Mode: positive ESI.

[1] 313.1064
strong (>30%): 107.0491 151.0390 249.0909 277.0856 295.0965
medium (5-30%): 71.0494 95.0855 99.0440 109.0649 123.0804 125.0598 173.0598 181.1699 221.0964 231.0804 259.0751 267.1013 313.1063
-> Composition C18H17O5+; not identified further. Retention 146 s.
Peak formulas, by exact mass: 313.1063 precursor | 295.0965 C18H15O4+ (loss of H2O) | 277.0856 C18H13O3+ (loss of 2 H2O) | 267.1013 C17H15O3+ (loss of CH2O2) | 259.0751 C18H11O2+ (loss of 3 H2O) | 249.0909 C17H13O2+ (loss of CH2O2 + H2O) | 231.0804 C17H11O+ (loss of CH6O4) | 221.0964 C16H13O+ (loss of C2H4O4) | 173.0598 C11H9O2+ | 151.0390 C8H7O3+ | 125.0598 C7H9O2+ | 123.0804 C8H11O+ | 109.0649 C7H9O+ | 107.0491 C7H7O+ | 99.0440 C5H7O2+ | 95.0855 C7H11+ | 71.0494 C4H7O+

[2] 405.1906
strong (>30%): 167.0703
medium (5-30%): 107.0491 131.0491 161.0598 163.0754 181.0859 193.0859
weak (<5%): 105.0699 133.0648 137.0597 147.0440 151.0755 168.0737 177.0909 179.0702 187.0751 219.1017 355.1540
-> Composition C22H29O7+; not identified further. Retention 133 s.
Peak formulas, by exact mass: 193.0859 C11H13O3+ | 181.0859 C10H13O3+ | 167.0703 C9H11O3+ | 163.0754 C10H11O2+ | 161.0598 C10H9O2+ | 151.0755 C9H11O2+ | 133.0648 C9H9O+ | 131.0491 C9H7O+ | 107.0491 C7H7O+

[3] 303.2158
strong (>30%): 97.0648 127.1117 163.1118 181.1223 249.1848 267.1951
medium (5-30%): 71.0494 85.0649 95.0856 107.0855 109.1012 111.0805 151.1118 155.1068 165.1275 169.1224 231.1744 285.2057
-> Composition C16H31O5+; not identified further. Retention 146 s.
Peak formulas, by exact mass: 285.2057 C16H29O4+ (loss of H2O) | 267.1951 C16H27O3+ (loss of 2 H2O) | 249.1848 C16H25O2+ (loss of 3 H2O) | 231.1744 C16H23O+ (loss of H8O4) | 169.1224 C10H17O2+ | 165.1275 C11H17O+ | 163.1118 C11H15O+ | 155.1068 C9H15O2+ | 151.1118 C10H15O+ | 127.1117 C8H15O+ | 111.0805 C7H11O+ | 109.1012 C8H13+ | 107.0855 C8H11+ | 97.0648 C6H9O+ | 95.0856 C7H11+ | 85.0649 C5H9O+ | 71.0494 C4H7O+

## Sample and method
Source given for the study: environmental samples
Mass spectrometer: Q Exactive
Preparation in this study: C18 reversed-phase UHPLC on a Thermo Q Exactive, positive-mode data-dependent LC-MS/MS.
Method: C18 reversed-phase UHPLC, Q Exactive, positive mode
Title: EMP 500 Metabolomics
